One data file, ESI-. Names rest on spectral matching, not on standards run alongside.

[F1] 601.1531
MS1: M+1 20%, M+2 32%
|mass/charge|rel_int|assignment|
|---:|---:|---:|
|150.042|412|C5H4N5O-|
|282.084|999||
|318.061|178||
Result: Composition C20H26ClN10O10-; not identified further. This ion alone may not settle the call. (p = 0.97). RT = 5.0 min Collision energy 35.

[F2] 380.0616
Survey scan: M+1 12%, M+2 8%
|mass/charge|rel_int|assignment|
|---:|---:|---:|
|133.015|166||
|150.042|999|C5H4N5O-|
|282.084|752|C10H12N5O5- (H3PO4 lost)|
Result: Formula only (level 4): C10H16N5O9P, [M-H]-. RT = 5.0 min Collision energy 35.

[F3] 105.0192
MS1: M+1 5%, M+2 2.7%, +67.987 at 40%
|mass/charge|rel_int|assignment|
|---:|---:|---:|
|59.014|999|C2H3O2- (CH2O2 lost)|
Result: Composition C3H5O4-; not identified further. (p = 1.00). RT = 5.0 min Collision energy 35.

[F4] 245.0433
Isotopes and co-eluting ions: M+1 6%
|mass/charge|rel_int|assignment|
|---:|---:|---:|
|59.014|999|C2H3O2-|
|78.959|754|O3P-|
|96.969|117|H2O4P-|
|102.056|301||
|108.901|103||
|115.039|126|C5H7O3-|
|141.043|78||
|149.989|177||
|150.004|112||
|150.011|97||
|152.995|554|C3H6O5P- (C3H8O3 lost)|
|171.006|232|C3H8O6P- (C3H6O2 lost)|
|232.051|98||
|245.042|273|precursor|
Result: Composition C6H14O8P-; not identified further. (p = 0.97). RT = 5.0 min Collision energy 35.

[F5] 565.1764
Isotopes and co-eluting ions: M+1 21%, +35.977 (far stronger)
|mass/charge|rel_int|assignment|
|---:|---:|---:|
|83.910|98||
|92.928|147||
|107.867|122||
|150.042|596|C5H4N5O-|
|282.084|999||
|480.678|98||
Result: Composition C20H25N10O10-; not identified further. This ion alone may not settle the call. (p = 0.97). RT = 5.1 min Collision energy 35.

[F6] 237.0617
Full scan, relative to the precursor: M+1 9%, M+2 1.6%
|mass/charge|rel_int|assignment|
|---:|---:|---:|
|59.013|244|C2H3O2-|
|62.919|62||
|87.008|999|C3H3O3-|
|102.030|71||
|121.102|62||
|129.019|185|C5H5O4-|
|172.218|66||
|234.282|59||
Result: Composition C8H13O8-; not identified further. (p = 0.99). RT = 5.1 min Collision energy 35.

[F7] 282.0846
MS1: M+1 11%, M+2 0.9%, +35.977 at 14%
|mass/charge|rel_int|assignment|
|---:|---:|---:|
|61.988|45||
|107.036|56|C4H3N4-|
|108.020|48|C4H2N3O-|
|126.031|77|C4H4N3O2-|
|133.015|358||
|150.042|999|C5H4N5O- (piece *n1cnc2c(=O)nc(N)[nH]c21)|
|282.084|164|precursor|
Result: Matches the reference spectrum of Guanosine. Formula C10H13N5O5, ion [M-H]-, structure Nc1nc(=O)c2ncn(C3OC(CO)C(O)C3O)c2[nH]1. No standard was run, so an isomer is possible. Compound class: Nucleosides, nucleotides, and analogues / Purine nucleosides. RT = 5.1 min Collision energy 35.

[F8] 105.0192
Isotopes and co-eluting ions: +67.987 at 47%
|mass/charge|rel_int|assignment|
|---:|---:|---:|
|59.014|999|C2H3O2- (CH2O2 lost)|
Result: Composition C3H5O4-; not identified further. (p = 0.91). RT = 5.1 min Collision energy 35.

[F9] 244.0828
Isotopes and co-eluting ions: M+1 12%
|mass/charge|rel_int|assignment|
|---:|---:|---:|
|59.014|656|C2H3O2-|
|64.071|103||
|78.959|123||
|84.920|89||
|94.925|144||
|96.045|180|C5H6NO-|
|102.056|984|C4H8NO2-|
|103.930|122||
|108.901|122||
|115.040|412|C5H7O3-|
|119.974|94||
|128.035|999|C5H6NO3-|
|140.071|116|C7H10NO2-|
|146.045|408|C5H8NO4- (C5H6O2 lost)|
|147.928|99||
|200.091|90||
|239.152|90||
|244.083|215|precursor|
Result: Composition C10H14NO6-; not identified further. Class: Carboxylic acids and derivatives. (p = 1.00). RT = 5.1 min Collision energy 35.

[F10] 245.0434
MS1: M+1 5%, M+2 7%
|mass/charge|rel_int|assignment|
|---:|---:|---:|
|59.014|693|C2H3O2-|
|66.048|50||
|78.959|999|O3P-|
|94.924|139||
|96.969|63|H2O4P-|
|98.098|51||
|101.024|63|C4H5O3-|
|102.055|108||
|108.901|72||
|119.034|107|C4H7O4-|
|128.035|84||
|152.996|400|C3H6O5P- (C3H8O3 lost)|
|171.006|127|C3H8O6P- (C3H6O2 lost)|
|245.043|287|precursor|
Result: Composition C6H14O8P-; not identified further. Class: Organic phosphoric acids and derivatives. (p = 0.97). RT = 5.1 min Collision energy 35.

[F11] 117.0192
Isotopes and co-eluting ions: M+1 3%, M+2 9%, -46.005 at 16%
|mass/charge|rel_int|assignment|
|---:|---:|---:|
|58.021|112||
|59.013|210|C2H3O2- (C2H2O2 lost)|
|73.029|999|C3H5O2- (CO2 lost)|
|75.008|136|C2H3O3- (C2H2O lost)|
|99.925|537||
|117.019|174|precursor|
Result: Composition C4H5O4-; not identified further. (p = 1.00). RT = 5.2 min Collision energy 35.

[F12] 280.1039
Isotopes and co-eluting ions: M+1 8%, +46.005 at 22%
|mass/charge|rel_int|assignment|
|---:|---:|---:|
|59.014|999|C2H3O2-|
|71.013|87|C3H3O2-|
|83.013|84|C4H3O2-|
|89.024|246|C3H5O3-|
|100.040|276|C4H6NO2-|
|101.024|477|C4H5O3-|
|108.901|151||
|110.898|90||
|119.034|288|C4H7O4-|
|159.013|60|C2H7O8-|
|259.746|96||
Result: Composition C10H18NO8-; not identified further. (p = 1.00). RT = 5.2 min Collision energy 35.

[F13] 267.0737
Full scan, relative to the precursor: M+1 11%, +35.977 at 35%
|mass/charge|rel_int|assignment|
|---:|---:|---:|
|92.025|103|C4H2N3-|
|135.031|999|C5H3N4O-|
|267.073|244|precursor|
Result: Ion C10H11N4O5-, likely [M-H]- of C10H12N4O5; structure open. (p = 0.97). RT = 5.2 min Collision energy 35.
Ranked candidates for C10H12N4O5 [M-H]-: Allopurinol riboside, OCC1OC(n2ncc3c(O)ncnc32)C(O)C1O: 26% | Inosine, O=c1nc[nH]c2c1ncn2C1OC(CO)C(O)C1O: 14% | O=c1ncn(C2OC(CO)C(O)C2O)c2nc[nH]c12: 6% | not listed: 54%

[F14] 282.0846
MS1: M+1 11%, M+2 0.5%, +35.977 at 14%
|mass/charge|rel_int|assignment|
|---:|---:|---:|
|107.036|78|C4H3N4-|
|126.030|53|C4H4N3O2-|
|133.015|416||
|150.042|999|C5H4N5O- (piece *n1cnc2c(=O)nc(N)[nH]c21)|
|282.084|250|precursor|
Result: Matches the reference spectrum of Guanosine. Formula C10H13N5O5, ion [M-H]-, structure Nc1nc(=O)c2ncn(C3OC(CO)C(O)C3O)c2[nH]1. Class: Nucleosides, nucleotides, and analogues / Purine nucleosides. RT = 5.2 min Collision energy 35.

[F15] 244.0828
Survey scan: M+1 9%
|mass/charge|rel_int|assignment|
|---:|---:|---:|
|59.014|999|C2H3O2-|
|61.988|180||
|78.959|611||
|92.927|299||
|94.924|356||
|101.024|231|C4H5O3-|
|102.056|687|C4H8NO2-|
|108.901|219||
|115.040|404|C5H7O3-|
|119.034|168|C4H7O4-|
|124.919|116||
|128.035|638|C5H6NO3-|
|146.045|398|C5H8NO4- (C5H6O2 lost)|
|152.995|687||
|164.153|124||
|171.006|350||
|172.811|145||
|201.113|121||
Result: Composition C10H14NO6-; not identified further. Class: Carboxylic acids and derivatives. (p = 1.00). RT = 5.2 min Collision energy 35.

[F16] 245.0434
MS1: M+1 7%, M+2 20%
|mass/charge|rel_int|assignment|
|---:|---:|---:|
|59.013|999|C2H3O2-|
|71.013|76|C3H3O2-|
|78.959|650|O3P-|
|89.024|122|C3H5O3-|
|94.924|132||
|101.024|354|C4H5O3-|
|108.901|130||
|119.034|214|C4H7O4-|
|152.995|338|C3H6O5P- (C3H8O3 lost)|
|171.006|160|C3H8O6P- (C3H6O2 lost)|
|178.078|75||
|211.895|66||
|245.044|109|precursor|
Result: Composition C6H14O8P-; not identified further. Class: Organic phosphoric acids and derivatives. (p = 0.97). RT = 5.2 min Collision energy 35.

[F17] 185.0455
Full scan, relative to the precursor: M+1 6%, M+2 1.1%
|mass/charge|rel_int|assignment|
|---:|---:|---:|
|95.050|43|C6H7O- (C2H2O4 lost)|
|97.065|999|C6H9O- (C2O4 lost)|
|108.901|52||
|110.899|139||
Result: Ion C8H9O5-, likely [M-H]- of C8H10O5; structure open. (p = 0.95). RT = 5.2 min Collision energy 35.
Ranked candidates for C8H10O5 [M-H]-: 3-(2-hydroxy-4-methyl-5-oxo-2H-furan-3-yl)propanoic acid, CC1=C(CCC(=O)O)C(O)OC1=O: 10% | not listed: 90%

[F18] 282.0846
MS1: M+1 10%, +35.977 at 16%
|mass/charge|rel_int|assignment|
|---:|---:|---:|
|107.036|46|C4H3N4-|
|108.020|57|C4H2N3O-|
|108.902|53||
|133.015|382||
|150.042|999|C5H4N5O- (piece *n1cnc2c(=O)nc(N)[nH]c21)|
|282.084|167|precursor|
Result: Putatively Guanosine (C10H13N5O5, [M-H]-): n1c(N)[nH]c2c(ncn2C2OC(CO)C(O)C2O)c1=O. (Nucleosides, nucleotides, and analogues > Purine nucleosides). RT = 5.3 min Collision energy 35.

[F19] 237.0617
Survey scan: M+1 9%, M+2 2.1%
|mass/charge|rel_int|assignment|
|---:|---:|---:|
|57.034|74|C3H5O-|
|59.013|121|C2H3O2-|
|76.934|41||
|87.008|999|C3H3O3-|
|95.011|43||
|129.019|147|C5H5O4-|
|154.982|47|C2H3O8- (C6H10 lost)|
|186.959|42||
|195.172|47||
|222.092|48||
Result: Ion C8H13O8-, likely [M-H]- of C8H14O8; structure open. (p = 0.92). RT = 5.3 min Collision energy 35.
Ranked candidates for C8H14O8 [M-H]-: O=C(O)C(=O)CC(O)C(O)C(O)C(O)CO: 52% | 3-Deoxy-manno-oct-2-ulosonic acid, O=C(O)C1(O)CC(O)C(O)C(C(O)CO)O1: 26% | not listed: 22%

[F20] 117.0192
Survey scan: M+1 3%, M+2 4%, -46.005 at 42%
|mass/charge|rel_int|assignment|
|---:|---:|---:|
|73.029|999|C3H5O2- (CO2 lost)|
|99.008|73|C4H3O3- (H2O lost)|
|99.925|70||
|117.019|90|precursor|
Result: Composition C4H5O4-; not identified further. (p = 1.00). RT = 5.4 min Collision energy 35.

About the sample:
Organism: Vibrio cholerae
Acquired on: Thermo Fusion Orbitrap
Study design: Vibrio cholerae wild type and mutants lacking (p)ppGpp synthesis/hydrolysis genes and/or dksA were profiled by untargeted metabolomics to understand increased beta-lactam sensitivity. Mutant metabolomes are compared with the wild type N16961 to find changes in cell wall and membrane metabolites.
Strain: N16961 background
Method: hilic neg
Material: bacterial cells
Run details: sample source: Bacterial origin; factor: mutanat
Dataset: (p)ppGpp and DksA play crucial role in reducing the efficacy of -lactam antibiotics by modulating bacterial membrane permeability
